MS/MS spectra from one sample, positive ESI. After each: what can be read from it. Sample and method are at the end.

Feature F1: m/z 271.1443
(91.0536,10) C7H7+
(129.0952,5)
(131.0663,8)
(132.0695,6)
(141.0685,5) C11H9+
(147.0923,29) C9H11N2+
(149.0725,5)
(168.0812,5) C12H10N+
(175.0888,13)
(193.0969,9) C10H13N2O2+ loss of C6H6
(196.0983,9)
(197.1111,6)
(211.1228,12) C14H15N2+ loss of C2H4O2
(225.1391,23) C15H17N2+ loss of CH2O2
(226.1439,7)
(253.1335,48) C16H17N2O+ loss of H2O
(254.1427,11)
(271.1426,100) C16H19N2O2+ precursor
Result: Likely formula C16H18N2O2 ([M+H]+, ion C16H19N2O2+). (p = 0.93). Observed at 3.2 min.

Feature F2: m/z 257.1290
(133.0752,19) C8H9N2+
(161.0684,2)
(182.0850,5)
(183.0880,2)
(195.0921,9) C13H11N2+ loss of C2H6O2
(196.0997,7)
(197.1052,11) C13H13N2+ loss of C2H4O2
(211.1227,26) C14H15N2+ loss of CH2O2
(212.1280,3)
(239.1185,72) C15H15N2O+ loss of H2O
(240.1227,7)
(257.1286,100) C15H17N2O2+ precursor
Result: Composition C15H17N2O2+; not identified further. (p = 1.00). Observed at 3.0 min.

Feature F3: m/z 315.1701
(86.0948,2) C5H12N+
(107.0479,4) C7H7O+
(116.0698,10) C5H10NO2+
(120.0805,5) C8H10N+
(159.0907,5) C10H11N2+
(175.1230,11) C11H15N2+
(178.0599,7)
(191.1159,3) C11H15N2O+
(203.1199,7)
(206.0553,4)
(221.1291,7) C12H17N2O2+ loss of C6H6O
(253.1301,2)
(255.1490,6) C16H19N2O+ loss of C2H4O2
(269.1622,4) C17H21N2O+ loss of CH2O2
(273.1338,14)
(297.1599,25) C18H21N2O2+ loss of H2O
(301.1321,7)
(315.1705,100) C18H23N2O3+ precursor
Result: Best formula C18H22N2O3 as [M+H]+; not identified further. Observed at 3.2 min.

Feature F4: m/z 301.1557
(84.0800,4) C5H10N+
(130.0844,2) C6H12NO2+
(145.0767,2) C9H9N2+
(146.0831,5)
(147.1125,3) C6H15N2O2+
(161.1077,18) C10H13N2+
(162.1099,2)
(163.1244,3)
(177.1007,2) C10H13N2O+
(189.1025,9) C11H13N2O+
(207.1125,10) C11H15N2O2+ loss of C6H6O
(241.1344,6) C15H17N2O+ loss of C2H4O2
(255.1506,7) C16H19N2O+ loss of CH2O2
(281.1301,2)
(283.1452,26) C17H19N2O2+ loss of H2O
(284.1472,3)
(299.1397,3)
(301.1560,100) C17H21N2O3+ precursor
Result: Likely formula C17H20N2O3 ([M+H]+, ion C17H21N2O3+). (p = 0.98). Observed at 3.0 min.

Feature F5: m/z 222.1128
(85.0281,4) C4H5O2+
(91.0532,56) C7H7+
(101.0225,14) C4H5O3+
(105.0688,6) C8H9+
(117.0697,4) C9H9+
(131.0844,5) C10H11+ loss of C2H5NO3
(132.0796,6) C9H10N+ loss of C3H6O3
(141.0690,9) C11H9+ loss of CH7NO3
(144.0795,20) C10H10N+ loss of C2H6O3
(158.0969,6) C11H12N+ loss of CH2O2 + H2O
(159.0804,11) C11H11O+ loss of CH5NO2
(169.0652,8) C12H9O+ loss of 2 H2O + NH3
(186.0908,28) C12H12NO+ loss of 2 H2O
(187.0752,37) C12H11O2+ loss of H2O + NH3
(188.0775,4)
(204.1023,76) C12H14NO2+ loss of H2O
(205.1034,7)
(222.1128,100) C12H16NO3+ precursor
Result: Likely formula C12H15NO3 ([M+H]+, ion C12H16NO3+). (p = 0.93). Observed at 1.0 min.
Chance of each structure for C12H15NO3 [M+H]+: 5-amino-4-oxo-6-phenylhexanoic acid, NC(Cc1ccccc1)C(=O)CCC(=O)O: 42% | other: 58%

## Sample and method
Sample origin: Klebsiella michiganensis
MS platform: maXis 4G
Study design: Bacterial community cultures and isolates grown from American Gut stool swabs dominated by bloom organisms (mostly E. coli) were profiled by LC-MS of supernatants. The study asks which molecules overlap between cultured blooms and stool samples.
Extract: solid-phase extraction, methanol eluate
Material: culture supernatant
Medium: tryptic soy broth
Study: AMG Bloom Attack
